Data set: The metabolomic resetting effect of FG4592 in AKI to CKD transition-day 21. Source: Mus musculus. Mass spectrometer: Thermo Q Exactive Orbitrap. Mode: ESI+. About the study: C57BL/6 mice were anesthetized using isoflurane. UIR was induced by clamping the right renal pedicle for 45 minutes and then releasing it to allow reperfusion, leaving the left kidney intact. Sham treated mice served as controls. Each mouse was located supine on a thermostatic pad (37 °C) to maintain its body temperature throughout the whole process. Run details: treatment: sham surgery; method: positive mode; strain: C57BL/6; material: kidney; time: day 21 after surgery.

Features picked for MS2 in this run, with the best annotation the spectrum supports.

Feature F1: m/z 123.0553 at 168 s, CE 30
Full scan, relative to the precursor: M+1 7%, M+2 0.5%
123.055,1000 C6H7N2O+ (precursor)
80.050,87 C5H6N+ (loss of HNCO)
96.045,42 C5H6NO+ (loss of HCN)
95.050,24
105.070,9
106.029,8 C6H4NO+ (loss of NH3)
79.055,5
ID: Composition C6H7N2O+; not identified further. Likely class: Pyridines and derivatives.

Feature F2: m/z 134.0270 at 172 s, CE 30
88.022,1000 C3H6NS+ (loss of CH2O2)
87.100,403
134.027,212 C4H8NO2S+ (precursor)
107.086,193
86.097,136
74.024,128 C2H4NO2+ (loss of C2H4S)
107.049,78
70.066,54 C4H8N+ (loss of O2S)
105.070,52
87.027,44
ID: Likely formula C4H7NO2S ([M+H]+, ion C4H8NO2S+).
Chance of each structure for C4H7NO2S [M+H]+: 24% Thiazolidine-4-carboxylic acid, O=C(O)C1CSCN1 | 5% 2-amino-4-sulfanylidenebutanoic acid, NC(CC=S)C(=O)O | 3% 3,4-dihydro-2H-1,3-thiazole-1-carboxylic acid, O=C(O)S1=CCNC1 | 68% not listed

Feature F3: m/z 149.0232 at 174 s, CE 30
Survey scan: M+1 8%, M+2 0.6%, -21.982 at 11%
149.023,1000 C8H5O3+ (precursor)
121.029,140 C7H5O2+ (loss of CO)
84.045,19
65.039,19 C5H5+ (loss of C3O3)
93.034,13 C6H5O+ (loss of C2O2)
130.966,13
89.940,12
104.053,12
130.050,10
56.050,9
ID: Composition C8H5O3+; not identified further. Possibly formed in the source.

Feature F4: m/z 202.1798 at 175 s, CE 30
202.180,1000 C11H24NO2+ (precursor)
102.092,303 C5H12NO+
84.045,143 C4H6NO+
62.061,97 C2H8NO+
142.086,79
156.038,76
100.112,63 C6H14N+
156.065,62
156.102,61
138.055,58
ID: Composition C11H24NO2+; not identified further.
Chance of each structure for C11H23NO2 [M+H]+: 10% 4-Hydroxy-1-(2-hydroxyethyl)-2,2,6,6-tetramethylpiperidine, CC1(C)CC(O)CC(C)(C)N1CCO | 90% not listed

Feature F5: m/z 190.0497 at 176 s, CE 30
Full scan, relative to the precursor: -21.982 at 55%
149.023,1000 C8H5O3+ (loss of C2H3N)
130.050,84
190.047,50
150.026,43
ID: Composition C10H8NO3+; not identified further. This ion alone may not settle the call.

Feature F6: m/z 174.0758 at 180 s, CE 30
86.097,1000 C5H12N+ (loss of C2O4)
132.102,277
174.076,245 C7H12NO4+ (precursor)
128.107,190
128.071,161 C6H10NO2+ (loss of CH2O2)
144.966,160
146.081,127 C6H12NO3+ (loss of CO)
126.955,113
87.100,108
145.097,102
ID: Composition C7H12NO4+; not identified further.

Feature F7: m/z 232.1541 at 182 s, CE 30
116.071,1000 C5H10NO2+
86.097,454 C5H12N+
176.092,328 C7H14NO4+ (loss of C4H8)
174.128,219
100.076,173 C5H10NO+
232.152,144
132.102,118 C6H14NO2+
128.071,97 C6H10NO2+
104.071,95 C4H10NO2+
130.050,82 C5H8NO3+
ID: Composition C11H22NO4+; not identified further. Likely class: Carboxylic acids and derivatives.

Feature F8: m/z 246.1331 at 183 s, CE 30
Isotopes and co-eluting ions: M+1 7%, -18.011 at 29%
200.128,1000 C10H18NO3+ (loss of CH2O2)
228.123,432 C11H18NO4+ (loss of H2O)
86.097,302 C5H12N+
57.071,262 C4H9+
182.118,246 C10H16NO2+ (loss of CH2O2 + H2O)
246.134,226 C11H20NO5+ (precursor)
113.035,169
131.058,136
104.107,120 C5H14NO+
114.055,113 C5H8NO2+
ID: Likely formula C11H19NO5 ([M+H]+, ion C11H20NO5+). Likely class: Carboxylic acids and derivatives.
Chance of each structure for C11H19NO5 [M+H]+: 24% CC(C)CC(C(=O)O)N1CC(O)CC1C(=O)O | 5% CCC(C)C(C(=O)O)N1CC(O)CC1C(=O)O (in silico) | 71% not listed

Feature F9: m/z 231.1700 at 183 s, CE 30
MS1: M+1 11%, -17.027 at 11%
116.071,1000 C5H10NO2+
86.097,875 C5H12N+
100.076,463 C5H10NO+
132.102,356 C6H14NO2+ (loss of C5H9NO)
176.092,343
174.127,186
72.045,151 C3H6NO+
185.130,146
157.122,107 C9H17O2+ (loss of C2H6N2O)
84.081,96 C5H10N+
ID: Composition C11H23N2O3+; not identified further.

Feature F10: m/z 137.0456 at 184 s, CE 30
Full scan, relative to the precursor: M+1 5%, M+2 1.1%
137.046,1000 C5H5N4O+ (precursor)
110.035,12 C4H4N3O+ (loss of HCN)
81.070,11
119.035,10 C5H3N4+ (loss of H2O)
95.086,8
94.040,8 C4H4N3+ (loss of HNCO)
ID: Likely formula C5H4N4O ([M+H]+, ion C5H5N4O+). Likely class: Imidazopyrimidines.
Chance of each structure for C5H4N4O [M+H]+: 44% Hypoxanthine, Oc1ncnc2nc[nH]c12 | 7% Allopurinol, Oc1ncnc2n[nH]cc12 | 49% not listed

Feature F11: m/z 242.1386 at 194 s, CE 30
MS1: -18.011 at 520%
198.149,1000 C11H20NO2+ (loss of CO2)
242.137,646 C12H20NO4+ (precursor)
128.071,534 C6H10NO2+
86.097,257 C5H12N+
197.129,211
58.066,201 C3H8N+
84.081,112 C5H10N+
84.045,95 C4H6NO+
95.086,90 C7H11+
145.097,71
ID: Composition C12H20NO4+; not identified further.

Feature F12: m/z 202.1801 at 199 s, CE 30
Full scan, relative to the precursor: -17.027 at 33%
202.180,1000 C11H24NO2+ (precursor)
102.092,314 C5H12NO+
156.038,114
62.061,109 C2H8NO+
178.957,99
156.976,88
100.112,81 C6H14N+
86.097,70 C5H12N+
174.077,64
184.134,58
ID: Composition C11H24NO2+; not identified further.
Chance of each structure for C11H23NO2 [M+H]+: 15% 4-Hydroxy-1-(2-hydroxyethyl)-2,2,6,6-tetramethylpiperidine, CC1(C)CC(O)CC(C)(C)N1CCO | 85% not listed

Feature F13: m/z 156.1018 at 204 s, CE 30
156.102,1000 C8H14NO2+ (precursor)
110.060,629 C6H8NO+ (loss of C2H6O)
84.045,513 C4H6NO+ (loss of C4H8O)
138.055,450
128.071,413 C6H10NO2+ (loss of C2H4)
110.072,358
130.063,337
115.964,294
86.097,273 C5H12N+ (loss of C3H2O2)
144.966,259
ID: Composition C8H14NO2+; not identified further.

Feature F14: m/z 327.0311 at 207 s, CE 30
206.012,1000 C6H8NO5S+
74.007,571 C2H4NS+
120.012,338 C3H6NO2S+
208.027,201 C6H10NO5S+
190.017,163 C6H8NO4S+
219.973,102 C6H6NO4S2+
281.026,81 C8H13N2O5S2+ (loss of CH2O2)
290.069,68
178.000,47
ID: Likely formula C9H14N2O7S2 ([M+H]+, ion C9H15N2O7S2+). Likely class: Carboxylic acids and derivatives.
Chance of each structure for C9H14N2O7S2 [M+H]+: 8% NC(CSSCC(NC(=O)CC(=O)O)C(=O)O)C(=O)O (in silico) | 7% NC(CSSCC(N)C(=O)OCC(=O)C(=O)O)C(=O)O (in silico) | 85% not listed

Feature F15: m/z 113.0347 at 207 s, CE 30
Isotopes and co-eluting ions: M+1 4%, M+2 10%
113.035,1000 C4H5N2O2+ (precursor)
70.029,242 C3H4NO+ (loss of HNCO)
96.008,142 C4H2NO2+ (loss of NH3)
72.938,28
68.050,23
91.058,23
95.024,23 C4H3N2O+ (loss of H2O)
70.066,14
96.045,12
86.061,11
ID: Composition C4H5N2O2+; not identified further.

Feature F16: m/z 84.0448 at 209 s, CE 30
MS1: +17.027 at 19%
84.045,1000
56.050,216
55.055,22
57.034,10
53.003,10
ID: No confident match or formula.

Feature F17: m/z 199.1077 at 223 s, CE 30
69.071,1000 C5H9+
111.117,904 C8H15+ (loss of CN2O3)
74.097,294 C4H12N+
146.961,182
100.076,174 C5H10NO+ (loss of C4H5NO2)
128.951,121
71.050,87 C4H7O+
55.055,73 C4H7+
153.956,65
199.108,61 C9H15N2O3+ (precursor)
ID: Composition C9H15N2O3+; not identified further.

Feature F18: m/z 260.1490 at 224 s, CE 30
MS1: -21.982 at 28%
85.029,1000 C4H5O2+
260.150,917 C12H22NO5+ (precursor)
99.045,882 C5H7O2+
243.044,315
185.154,256 C11H21O2+ (loss of CHNO3)
201.075,256 C9H13O5+ (loss of C3H9N)
60.082,225 C3H10N+
84.081,201 C5H10N+
117.055,176 C5H9O3+
88.040,120 C3H6NO2+
ID: CAR 5:1;O, C12H21NO5, [M+H]+; acylcarnitine by its class-specific fragments.

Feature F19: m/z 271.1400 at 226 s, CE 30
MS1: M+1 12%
271.140,1000 C11H19N4O4+ (precursor)
166.098,932 C8H12N3O+
229.129,575 C9H17N4O3+ (loss of C2H2O)
215.107,163
253.128,146
116.071,118 C5H10NO2+
70.066,106 C4H8N+
114.066,104 C4H8N3O+
173.096,102
158.081,61 C7H12NO3+
ID: Likely formula C11H18N4O4 ([M+H]+, ion C11H19N4O4+). Likely class: Carboxylic acids and derivatives.
Chance of each structure for C11H18N4O4 [M+H]+: 20% CC(=O)NC(CCCN=C1NC(=O)C(C)N1)C(=O)O (in silico) | 80% not listed

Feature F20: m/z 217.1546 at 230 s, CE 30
217.155,1000 C10H21N2O3+ (precursor)
60.082,266 C3H10N+
85.029,230 C4H5O2+
112.076,184 C6H10NO+
70.066,53 C4H8N+
159.065,50
111.117,49 C8H15+
69.071,42 C5H9+
76.040,37 C2H6NO2+
175.108,33 C7H15N2O3+ (loss of C3H6)
ID: Composition C10H21N2O3+; not identified further.

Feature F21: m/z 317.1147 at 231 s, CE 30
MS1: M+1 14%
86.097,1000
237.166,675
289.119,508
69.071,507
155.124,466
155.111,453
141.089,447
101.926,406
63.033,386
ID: No annotation.

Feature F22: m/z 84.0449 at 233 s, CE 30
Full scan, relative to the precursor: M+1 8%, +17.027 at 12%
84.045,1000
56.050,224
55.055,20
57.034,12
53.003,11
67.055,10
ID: Unassigned.

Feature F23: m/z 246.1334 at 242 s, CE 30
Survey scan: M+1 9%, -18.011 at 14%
200.128,1000 C10H18NO3+ (loss of CH2O2)
228.123,598 C11H18NO4+ (loss of H2O)
182.118,306 C10H16NO2+ (loss of CH2O2 + H2O)
86.097,237 C5H12N+
131.058,218
246.134,203 C11H20NO5+ (precursor)
57.071,152 C4H9+
164.107,92 C10H14NO+ (loss of CH6O4)
113.035,92
218.138,85 C10H20NO4+ (loss of CO)
ID: Composition C11H20NO5+; not identified further. Likely class: Carboxylic acids and derivatives.

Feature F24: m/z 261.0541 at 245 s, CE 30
243.043,1000 C9H11N2O4S+ (loss of H2O)
261.054,614 C9H13N2O5S+ (precursor)
88.040,440 C3H6NO2+
174.022,289 C6H8NO3S+ (loss of C3H5NO2)
86.097,262
216.032,213 C8H10NO4S+ (loss of CH3NO)
85.029,203 C4H5O2+
197.039,173 C8H9N2O2S+ (loss of CH2O2 + H2O)
136.076,158 C8H10NO+
215.049,100 C8H11N2O3S+ (loss of CH2O2)
ID: Composition C9H13N2O5S+; not identified further. Likely class: Carboxylic acids and derivatives.

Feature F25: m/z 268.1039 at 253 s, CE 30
136.062,1000 C5H6N5+ protonated adenine
137.046,45 C5H5N4O+
ID: Best structure, with high confidence: Adenosine, Nc1ncnc2c1ncn2C1OC(CO)C(O)C1O (C10H13N5O4, [M+H]+). Likely class: Purine nucleosides.
Chance of each structure for C10H13N5O4 [M+H]+: 92% Adenosine, Nc1ncnc2c1ncn2C1OC(CO)C(O)C1O | 8% not listed

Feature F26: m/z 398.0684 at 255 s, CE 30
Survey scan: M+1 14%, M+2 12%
148.006,1000 C4H6NO3S+
74.007,521 C2H4NS+
223.020,517
269.025,475
177.999,333
179.978,324
186.022,281 C7H8NO3S+
120.012,244 C3H6NO2S+
151.983,179
241.032,177 C6H13N2O4S2+
ID: Likely formula C12H19N3O8S2 ([M+H]+, ion C12H20N3O8S2+). Likely class: Carboxylic acids and derivatives.
Chance of each structure for C12H19N3O8S2 [M+H]+: 15% NC(CCC(=O)NC(CSSCC(NC=O)C(=O)O)C(=O)O)C(=O)O (in silico) | 85% not listed

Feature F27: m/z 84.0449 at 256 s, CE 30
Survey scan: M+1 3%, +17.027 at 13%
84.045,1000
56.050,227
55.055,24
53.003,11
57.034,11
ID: Unknown.

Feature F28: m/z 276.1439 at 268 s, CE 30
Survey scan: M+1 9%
230.139,1000 C11H20NO4+ (loss of CH2O2)
258.133,947 C12H20NO5+ (loss of H2O)
253.881,545
126.128,530 C8H16N+
86.097,505 C5H12N+
132.102,451 C6H14NO2+
88.040,420 C3H6NO2+
276.143,314 C12H22NO6+ (precursor)
212.129,281 C11H18NO3+ (loss of CH2O2 + H2O)
226.893,266
ID: Composition C12H22NO6+; not identified further. Likely class: Carboxylic acids and derivatives.

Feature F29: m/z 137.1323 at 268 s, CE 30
81.070,1000 C6H9+ (loss of C4H8)
95.086,644 C7H11+ (loss of C3H6)
110.060,423
137.132,372 C10H17+ (precursor)
90.948,303
109.065,202
91.055,196
110.035,166
93.070,165 C7H9+ (loss of C3H8)
119.035,164
ID: Composition C10H17+; not identified further.

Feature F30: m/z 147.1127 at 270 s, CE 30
84.081,1000 C5H10N+ (loss of CH5NO2)
84.045,810 C4H6NO+ (loss of C2H9NO)
128.951,618
130.086,592 C6H12NO2+ (loss of NH3)
130.050,519
97.008,333
102.055,298 C4H8NO2+ (loss of C2H7N)
118.065,213
100.076,172 C5H10NO+ (loss of CH5NO)
120.024,171
ID: Composition C6H15N2O2+; not identified further.

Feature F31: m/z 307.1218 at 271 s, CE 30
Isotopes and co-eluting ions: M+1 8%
164.082,1000 C8H10N3O+
144.048,362 C6H10NOS+
122.071,259 C6H8N3+
ID: Likely formula C14H19N4O2S ([M]+, ion C14H19N4O2S+).
Chance of each structure for C14H19N4O2S [M]+: 20% CC(=O)Nc1nc(C)ncc1C[n+]1csc(CCO)c1C (in silico) | 9% CC(=O)OCCc1sc[n+](Cc2cnc(C)nc2N)c1C | 3% CC(=O)Nc1ccc(C[n+]2csc(CCO)c2C)c(N)n1 | 68% not listed

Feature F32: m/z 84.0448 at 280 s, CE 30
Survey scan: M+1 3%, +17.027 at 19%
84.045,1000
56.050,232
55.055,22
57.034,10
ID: Unknown.

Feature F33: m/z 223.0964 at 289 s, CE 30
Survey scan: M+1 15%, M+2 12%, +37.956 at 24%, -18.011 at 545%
149.023,1000 C8H5O3+ (loss of C4H10O)
165.055,321 C9H9O3+ (loss of C3H6O)
58.066,104
121.065,103 C8H9O+
93.070,96 C7H9+
155.975,91
200.972,90
57.071,85 C4H9+
177.956,80
150.027,63
ID: Likely formula C12H14O4 ([M+H]+, ion C12H15O4+).
Chance of each structure for C12H14O4 [M+H]+: 27% Diethyl phthalate, CCOC(=O)c1ccccc1C(=O)OCC | 73% not listed

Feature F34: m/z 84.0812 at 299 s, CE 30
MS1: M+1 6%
84.081,1000 C5H10N+ (precursor)
56.050,968 C3H6N+ (loss of C2H4)
53.003,144
57.034,66
55.055,65 C4H7+ (loss of CH3N)
55.019,40
ID: Composition C5H10N+; not identified further.
Chance of each structure for C5H9N [M+H]+: 18% Pentanenitrile, CCCCC#N | 4% 2-methyl-3-methylideneazetidine, C=C1CNC1C | 78% not listed

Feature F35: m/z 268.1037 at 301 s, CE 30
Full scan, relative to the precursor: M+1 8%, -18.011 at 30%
137.046,1000 C5H5N4O+
136.062,84 C5H6N5+
ID: Likely formula C10H13N5O4 ([M+H]+, ion C10H14N5O4+).
Chance of each structure for C10H13N5O4 [M+H]+: 29% Adenosine, Nc1ncnc2c1ncn2C1OC(CO)C(O)C1O | 71% not listed

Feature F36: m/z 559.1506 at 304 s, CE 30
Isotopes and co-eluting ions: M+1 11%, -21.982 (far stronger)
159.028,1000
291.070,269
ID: Composition C20H24N8NaO10+; not identified further. Likely class: Purine nucleosides.
Chance of each structure for C10H12N4O5 [2M+Na]+: 30% Inosine, O=c1nc[nH]c2c1ncn2C1OC(CO)C(O)C1O | 70% not listed

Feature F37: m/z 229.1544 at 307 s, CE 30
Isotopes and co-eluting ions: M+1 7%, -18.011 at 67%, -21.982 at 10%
229.155,1000 C11H21N2O3+ (precursor)
110.061,58 C6H8NO+
144.961,56
152.071,56 C8H10NO2+ (loss of C3H11NO)
118.087,53 C5H12NO2+
148.977,49
183.115,44
60.082,32 C3H10N+
127.033,28
84.081,17 C5H10N+
ID: Composition C11H21N2O3+; not identified further. This ion alone may not settle the call.

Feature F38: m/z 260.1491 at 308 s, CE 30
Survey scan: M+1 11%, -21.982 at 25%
85.029,1000 C4H5O2+
260.149,904 C12H22NO5+ (precursor)
99.044,857 C5H7O2+
243.044,351
201.076,262 C9H13O5+ (loss of C3H9N)
117.055,223 C5H9O3+
60.082,198 C3H10N+
185.154,185 C11H21O2+ (loss of CHNO3)
84.081,146 C5H10N+
86.097,127 C5H12N+
ID: Fragments are those of a acylcarnitine. Mass fits CAR 5:1;O, C12H21NO5, as [M+H]+.
